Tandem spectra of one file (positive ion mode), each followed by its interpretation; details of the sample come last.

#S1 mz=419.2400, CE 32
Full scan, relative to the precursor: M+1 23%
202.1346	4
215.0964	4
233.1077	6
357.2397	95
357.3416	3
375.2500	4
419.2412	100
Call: Assigned ions: 375.2500 C21H36NaO4+, 357.2397 C21H34NaO3+. Likely formula C22H36O6 ([M+Na]+, ion C22H36NaO6+). Likely class: Prenol lipids. RT 13.3 min.

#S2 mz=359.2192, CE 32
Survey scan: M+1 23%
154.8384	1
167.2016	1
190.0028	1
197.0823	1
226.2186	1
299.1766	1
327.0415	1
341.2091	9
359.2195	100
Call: Likely formula C20H32O4 ([M+Na]+, ion C20H32NaO4+). RT 13.3 min.

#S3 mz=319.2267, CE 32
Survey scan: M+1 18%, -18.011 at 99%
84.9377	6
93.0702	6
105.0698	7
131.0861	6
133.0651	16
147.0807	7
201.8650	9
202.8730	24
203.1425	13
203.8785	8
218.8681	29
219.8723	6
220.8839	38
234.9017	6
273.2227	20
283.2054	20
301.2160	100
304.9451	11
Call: Assigned ions: 301.2160 C20H29O2+, 283.2054 C20H27O+, 203.1425 C14H19O+, 147.0807 C10H11O+, 133.0651 C9H9O+, 105.0698 C8H9+. Ion formula C20H31O3+; adduct and structure open. RT 13.3 min.
Chance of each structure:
- PGB1, CCCCCC(O)C=CC1=C(CCCCCCC(=O)O)C(=O)CC1 as [M+H-H2O]+: 46%
- alprostadil, CCCCCC(O)C=CC1C(O)CC(=O)C1CCCCCCC(=O)O as [M+H-2H2O]+: 12%
- CCCCCC(O)C=CC1=C(CCCCCCC(=O)O)CCC1=O as [M+H-H2O]+: 10%
- CCCCCC1C(=O)C=CC1C=CC(O)CCCCCCC(=O)O as [M+H-H2O]+: 4%
- CCCCCC1=C(C=CC(O)CCCCCCC(=O)O)C(=O)CC1 as [M+H-H2O]+: 3%
- other: 25%

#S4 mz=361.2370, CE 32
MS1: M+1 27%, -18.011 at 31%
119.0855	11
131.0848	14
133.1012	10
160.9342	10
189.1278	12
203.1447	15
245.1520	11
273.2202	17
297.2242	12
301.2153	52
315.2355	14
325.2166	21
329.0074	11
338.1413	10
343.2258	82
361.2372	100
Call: Ion formula C22H33O4+; adduct and structure open. RT 13.3 min.
Chance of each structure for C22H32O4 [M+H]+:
- CC(C(=O)O)C1CCC2C3CCC4CC5CCC4(C)C3(O5)C(=O)CC12C: 13%
- CC1CC2C3CCC4CC(=O)CCC4(C)C3=CCC2(C)C1(O)C(=O)CO: 5%
- CC(=O)C1CCC2C3CC(C)C4(O)CC(=O)CCC4(C)C3C(=O)CC12C: 3%
- other: 79%

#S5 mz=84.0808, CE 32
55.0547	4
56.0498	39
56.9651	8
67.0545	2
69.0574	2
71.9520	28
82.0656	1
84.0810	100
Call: Assigned ions: 67.0545 C5H7+, 56.0498 C3H6N+, 55.0547 C4H7+. Ion formula C5H10N+; adduct and structure open. RT 13.4 min.
Chance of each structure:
- Prolinol, OCC1CCCN1 as [M+H-H2O]+: 18%
- piperidin-3-ol, OC1CCCNC1 as [M+H-H2O]+: 10%
- Tetrahydropyridine, C1=CNCCC1 as [M+H]+: 5%
- other: 67%

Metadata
Organism: Homo sapiens
Instrument: Thermo Q Exactive HF-X Orbitrap
Sample: birth outcome: Not-live birth; clinical group: normal semen quality; material: seminal plasma; chromatography: Reversed phase; Acquity UPLC HSS T3 C18 (100 x 2.1mm, 1.8um); seminal quality: NSQ
Data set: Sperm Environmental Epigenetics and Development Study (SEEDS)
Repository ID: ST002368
